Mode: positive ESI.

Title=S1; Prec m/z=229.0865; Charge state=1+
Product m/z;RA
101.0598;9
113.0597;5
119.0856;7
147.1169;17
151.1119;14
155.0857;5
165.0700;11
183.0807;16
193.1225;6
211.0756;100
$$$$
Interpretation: Likely formula C14H12O3 ([M+H]+, ion C14H13O3+). Retention 2.4 min.
Peak formulas, by exact mass: 113.0597 = C6H9O2+ (C8H4O lost) | 155.0857 = C12H11+ (C2H2O3 lost) | 165.0700 = C13H9+ (CH2O2 + H2O lost) | 183.0807 = C13H11O+ (CH2O2 lost) | 211.0756 = C14H11O2+ (H2O lost)

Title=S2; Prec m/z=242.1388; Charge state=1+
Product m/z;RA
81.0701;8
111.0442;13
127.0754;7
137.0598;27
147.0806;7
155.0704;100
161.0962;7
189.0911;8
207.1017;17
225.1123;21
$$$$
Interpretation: The ion is C12H20NO4+. Retention 2.3 min.
Peak formulas, by exact mass: 81.0701 = C6H9+ (C6H11NO4 lost) | 111.0442 = C6H7O2+ (C6H13NO2 lost) | 127.0754 = C7H11O2+ (C5H9NO2 lost) | 137.0598 = C8H9O2+ (C4H11NO2 lost) | 147.0806 = C10H11O+ (C2H9NO3 lost) | 155.0704 = C8H11O3+ (C4H9NO lost) | 161.0962 = C11H13O+ (CH7NO3 lost) | 189.0911 = C12H13O2+ (2 H2O + NH3 lost) | 207.1017 = C12H15O3+ (H2O + NH3 lost) | 225.1123 = C12H17O4+ (NH3 lost)

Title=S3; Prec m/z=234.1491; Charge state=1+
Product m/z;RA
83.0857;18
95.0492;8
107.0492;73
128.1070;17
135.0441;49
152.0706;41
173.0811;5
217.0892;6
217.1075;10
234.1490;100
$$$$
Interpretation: The ion is C14H20NO2+. Retention 2.4 min.
Peak formulas, by exact mass: 83.0857 = C6H11+ (C8H9NO2 lost) | 95.0492 = C6H7O+ (C8H13NO lost) | 107.0492 = C7H7O+ (C7H13NO lost) | 128.1070 = C7H14NO+ (C7H6O lost) | 135.0441 = C8H7O2+ (C6H13N lost) | 152.0706 = C8H10NO2+ (C6H10 lost) | 234.1490 = C14H20NO2+ (precursor)

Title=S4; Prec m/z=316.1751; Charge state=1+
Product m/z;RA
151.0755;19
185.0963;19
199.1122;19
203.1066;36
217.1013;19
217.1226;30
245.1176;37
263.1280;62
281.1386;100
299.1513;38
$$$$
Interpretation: Likely formula C15H22O6 ([M+NH4]+, ion C15H26NO6+). Retention 2.4 min.
Peak formulas, by exact mass: 151.0755 = C9H11O2+ (C6H15NO4 lost) | 185.0963 = C13H13O+ (C2H13NO5 lost) | 199.1122 = C14H15O+ (CH11NO5 lost) | 203.1066 = C13H15O2+ (C2H11NO4 lost) | 217.1226 = C14H17O2+ (CH9NO4 lost) | 245.1176 = C15H17O3+ (H9NO3 lost) | 263.1280 = C15H19O4+ (2 H2O + NH3 lost) | 281.1386 = C15H21O5+ (H2O + NH3 lost) | 299.1513 = C15H23O6+ (NH3 lost)

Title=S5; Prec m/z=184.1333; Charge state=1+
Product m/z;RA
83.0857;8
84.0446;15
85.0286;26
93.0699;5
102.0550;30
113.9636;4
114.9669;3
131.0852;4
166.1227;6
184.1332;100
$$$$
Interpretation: The ion is C10H18NO2+. Retention 2.4 min.
Peak formulas, by exact mass: 83.0857 = C6H11+ (C4H7NO2 lost) | 84.0446 = C4H6NO+ (C6H12O lost) | 85.0286 = C4H5O2+ (C6H13N lost) | 93.0699 = C7H9+ (C3H9NO2 lost) | 102.0550 = C4H8NO2+ (C6H10 lost) | 131.0852 = C10H11+ (2 H2O + NH3 lost) | 166.1227 = C10H16NO+ (H2O lost) | 184.1332 = C10H18NO2+ (precursor)

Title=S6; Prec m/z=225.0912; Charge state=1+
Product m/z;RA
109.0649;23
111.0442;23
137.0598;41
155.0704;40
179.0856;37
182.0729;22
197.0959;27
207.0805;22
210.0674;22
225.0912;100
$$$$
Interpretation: The ion is C15H13O2+. Retention 2.3 min.
Peak formulas, by exact mass: 109.0649 = C7H9O+ (C8H4O lost) | 111.0442 = C6H7O2+ (C9H6 lost) | 137.0598 = C8H9O2+ (C7H4 lost) | 179.0856 = C14H11+ (CH2O2 lost) | 182.0729 = C13H10O+• | 197.0959 = C14H13O+ (CO lost) | 207.0805 = C15H11O+ (H2O lost) | 210.0674 = C14H10O2+• | 225.0912 = C15H13O2+ (precursor)

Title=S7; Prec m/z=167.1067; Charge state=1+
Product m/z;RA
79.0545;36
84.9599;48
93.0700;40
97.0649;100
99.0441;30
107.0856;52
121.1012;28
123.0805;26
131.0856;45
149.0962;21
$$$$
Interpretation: The ion is C10H15O2+. Retention 2.3 min.
Peak formulas, by exact mass: 79.0545 = C6H7+ (C4H8O2 lost) | 93.0700 = C7H9+ (C3H6O2 lost) | 97.0649 = C6H9O+ (C4H6O lost) | 99.0441 = C5H7O2+ (C5H8 lost) | 107.0856 = C8H11+ (C2H4O2 lost) | 121.1012 = C9H13+ (CH2O2 lost) | 131.0856 = C10H11+ (2 H2O lost) | 149.0962 = C10H13O+ (H2O lost)

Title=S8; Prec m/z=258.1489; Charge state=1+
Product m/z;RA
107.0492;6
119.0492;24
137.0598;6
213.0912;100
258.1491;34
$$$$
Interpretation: The ion is C16H20NO2+. Likely class: Benzene and substituted derivatives. Retention 2.4 min.
Peak formulas, by exact mass: 107.0492 = C7H7O+ (C9H13NO lost) | 119.0492 = C8H7O+ (C8H13NO lost) | 137.0598 = C8H9O2+ (C8H11N lost) | 213.0912 = C14H13O2+ (C2H7N lost) | 258.1491 = C16H20NO2+ (precursor)

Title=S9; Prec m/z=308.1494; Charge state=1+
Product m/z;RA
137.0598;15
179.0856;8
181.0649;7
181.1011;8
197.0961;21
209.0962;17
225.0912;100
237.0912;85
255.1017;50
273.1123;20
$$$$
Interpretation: The ion is C16H22NO5+. Retention 2.4 min.
Chance of each structure for C16H18O5 [M+NH4]+: OCc1cc(Cc2cc(CO)c(O)c(CO)c2)ccc1O (0.13) | OCc1cc(Cc2cccc(CO)c2O)cc(CO)c1O (0.08) | OCc1cc(CO)c(O)c(Cc2cccc(CO)c2O)c1 (0.08) | OCc1cccc(Oc2cccc(CO)c2CO)c1CO (0.03) | other (0.68)
Peak formulas, by exact mass: 137.0598 = C8H9O2+ (C8H13NO3 lost) | 179.0856 = C14H11+ (C2H11NO5 lost) | 181.0649 = C13H9O+ (C3H13NO4 lost) | 181.1011 = C14H13+ (C2H9NO5 lost) | 197.0961 = C14H13O+ (C2H9NO4 lost) | 209.0962 = C15H13O+ (CH9NO4 lost) | 225.0912 = C15H13O2+ (CH9NO3 lost) | 237.0912 = C16H13O2+ (H9NO3 lost) | 255.1017 = C16H15O3+ (2 H2O + NH3 lost) | 273.1123 = C16H17O4+ (H2O + NH3 lost)

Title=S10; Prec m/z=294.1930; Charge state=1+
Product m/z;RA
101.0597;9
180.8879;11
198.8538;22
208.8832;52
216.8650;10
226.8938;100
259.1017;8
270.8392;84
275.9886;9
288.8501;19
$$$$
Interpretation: Not annotated. Retention 2.3 min.

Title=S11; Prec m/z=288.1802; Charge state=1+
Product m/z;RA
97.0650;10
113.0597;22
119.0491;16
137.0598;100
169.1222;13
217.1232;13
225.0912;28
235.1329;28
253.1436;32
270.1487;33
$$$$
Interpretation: Likely formula C14H22O5 ([M+NH4]+, ion C14H26NO5+). Retention 2.4 min.
Peak formulas, by exact mass: 97.0650 = C6H9O+ (C8H17NO4 lost) | 113.0597 = C6H9O2+ (C8H17NO3 lost) | 119.0491 = C8H7O+ (C6H19NO4 lost) | 137.0598 = C8H9O2+ (C6H17NO3 lost) | 169.1222 = C10H17O2+ (C4H9NO3 lost) | 217.1232 = C14H17O2+ (H9NO3 lost) | 235.1329 = C14H19O3+ (2 H2O + NH3 lost) | 253.1436 = C14H21O4+ (H2O + NH3 lost)

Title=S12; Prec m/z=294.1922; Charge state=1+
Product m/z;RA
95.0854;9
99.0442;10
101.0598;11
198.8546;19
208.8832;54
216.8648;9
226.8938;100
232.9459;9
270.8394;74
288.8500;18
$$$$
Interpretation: No annotation. Retention 2.4 min.

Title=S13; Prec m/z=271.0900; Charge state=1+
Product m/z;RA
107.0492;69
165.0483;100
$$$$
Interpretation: Likely formula C15H14N2OS ([M+H]+, ion C15H15N2OS+). Retention 2.4 min.
Peak formulas, by exact mass: 107.0492 = C7H7O+ (C8H8N2S lost) | 165.0483 = C8H9N2S+ (C7H6O lost)

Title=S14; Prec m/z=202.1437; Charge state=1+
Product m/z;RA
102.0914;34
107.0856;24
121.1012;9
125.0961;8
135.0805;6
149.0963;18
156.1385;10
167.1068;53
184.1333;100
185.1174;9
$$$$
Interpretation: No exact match. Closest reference: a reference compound, NCC1(CC(=O)O)CC2CCC2C1 ([M+H]+ 184.1332), shifted by +18.0106 (+H2O). Ion formula C10H20NO3+. The formula is firmer than the structure. Retention 2.3 min.
Peak formulas, by exact mass: 107.0856 = C8H11+ (C2H9NO3 lost) | 121.1012 = C9H13+ (CH7NO3 lost) | 125.0961 = C8H13O+ (C2H7NO2 lost) | 149.0963 = C10H13O+ (2 H2O + NH3 lost) | 167.1068 = C10H15O2+ (H2O + NH3 lost) | 184.1333 = C10H18NO2+ (H2O lost) | 185.1174 = C10H17O3+ (NH3 lost)

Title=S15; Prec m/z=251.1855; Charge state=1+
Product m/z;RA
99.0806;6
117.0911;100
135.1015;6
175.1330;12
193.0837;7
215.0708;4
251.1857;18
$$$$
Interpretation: Likely formula C12H26O5 ([M+H]+, ion C12H27O5+). Likely class: Organooxygen compounds. Retention 2.4 min.
Chance of each structure for C12H26O5 [M+H]+: CC(O)COCC(C)OC(C)COCC(C)O (0.29) | Tetrapropylene glycol, CC(O)COC(C)COC(C)COC(C)CO (0.18) | CC(O)COC(C)COCC(C)OCC(C)O (0.17) | 1-[2-[2-(2-hydroxypropoxy)propoxy]propoxy]propan-2-ol, CC(O)COCC(C)OCC(C)OCC(C)O (0.09) | 3-[3-[3-(3-hydroxypropoxy)propoxy]propoxy]propan-1-ol, OCCCOCCCOCCCOCCCO (0.09) | other (0.18)
Peak formulas, by exact mass: 99.0806 = C6H11O+ (C6H16O4 lost) | 117.0911 = C6H13O2+ (C6H14O3 lost) | 135.1015 = C6H15O3+ (C6H12O2 lost) | 175.1330 = C9H19O3+ (C3H8O2 lost) | 251.1857 = C12H27O5+ (precursor)

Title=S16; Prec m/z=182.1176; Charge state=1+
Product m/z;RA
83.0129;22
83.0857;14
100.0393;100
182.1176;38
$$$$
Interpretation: Likely formula C10H15NO2 ([M+H]+, ion C10H16NO2+). Retention 2.5 min.
Chance of each structure for C10H15NO2 [M+H]+: O=CC=CC(=O)NC1CCCCC1 (in silico) (0.14) | other (0.86)
Peak formulas, by exact mass: 83.0129 = C4H3O2+ (C6H13N lost) | 83.0857 = C6H11+ (C4H5NO2 lost) | 100.0393 = C4H6NO2+ (C6H10 lost) | 182.1176 = C10H16NO2+ (precursor)

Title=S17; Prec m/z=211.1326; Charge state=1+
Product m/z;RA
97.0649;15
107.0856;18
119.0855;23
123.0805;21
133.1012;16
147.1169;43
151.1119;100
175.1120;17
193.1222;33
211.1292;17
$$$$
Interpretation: The ion is C12H19O3+. Retention 2.4 min.
Peak formulas, by exact mass: 97.0649 = C6H9O+ (C6H10O2 lost) | 107.0856 = C8H11+ (C4H8O3 lost) | 119.0855 = C9H11+ (C3H8O3 lost) | 133.1012 = C10H13+ (C2H6O3 lost) | 147.1169 = C11H15+ (CH2O2 + H2O lost) | 151.1119 = C10H15O+ (C2H4O2 lost) | 175.1120 = C12H15O+ (2 H2O lost) | 193.1222 = C12H17O2+ (H2O lost)

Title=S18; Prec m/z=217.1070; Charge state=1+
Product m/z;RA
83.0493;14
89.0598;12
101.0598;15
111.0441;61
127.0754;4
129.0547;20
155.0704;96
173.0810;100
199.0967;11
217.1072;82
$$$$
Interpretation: The ion is C10H17O5+. Retention 2.3 min.
Peak formulas, by exact mass: 83.0493 = C5H7O+ (C5H10O4 lost) | 89.0598 = C4H9O2+ (C6H8O3 lost) | 101.0598 = C5H9O2+ (C5H8O3 lost) | 111.0441 = C6H7O2+ (C4H10O3 lost) | 127.0754 = C7H11O2+ (C3H6O3 lost) | 129.0547 = C6H9O3+ (C4H8O2 lost) | 155.0704 = C8H11O3+ (C2H6O2 lost) | 173.0810 = C8H13O4+ (C2H4O lost) | 199.0967 = C10H15O4+ (H2O lost) | 217.1072 = C10H17O5+ (precursor)

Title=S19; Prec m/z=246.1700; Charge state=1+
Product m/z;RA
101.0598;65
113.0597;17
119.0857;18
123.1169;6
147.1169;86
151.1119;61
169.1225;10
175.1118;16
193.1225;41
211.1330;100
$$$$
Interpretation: Likely formula C12H20O4 ([M+NH4]+, ion C12H24NO4+). Retention 2.3 min.
Peak formulas, by exact mass: 101.0598 = C5H9O2+ (C7H15NO2 lost) | 113.0597 = C6H9O2+ (C6H15NO2 lost) | 119.0857 = C9H11+ (C3H13NO4 lost) | 123.1169 = C9H15+ (C3H9NO4 lost) | 147.1169 = C11H15+ (CH9NO4 lost) | 151.1119 = C10H15O+ (C2H9NO3 lost) | 169.1225 = C10H17O2+ (C2H7NO2 lost) | 175.1118 = C12H15O+ (H9NO3 lost) | 193.1225 = C12H17O2+ (2 H2O + NH3 lost) | 211.1330 = C12H19O3+ (H2O + NH3 lost)

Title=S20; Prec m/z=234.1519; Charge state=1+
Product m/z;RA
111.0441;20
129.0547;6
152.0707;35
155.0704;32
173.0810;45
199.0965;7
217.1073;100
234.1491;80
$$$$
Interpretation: Unknown. Retention 2.3 min.

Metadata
Organism: Marinobacter
MS platform: Q Exactive
Preparation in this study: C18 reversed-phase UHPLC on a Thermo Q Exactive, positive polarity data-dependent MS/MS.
Run details: treatment: iron 3 mM
Study: Bacterial inhibitory zone exp 20190118
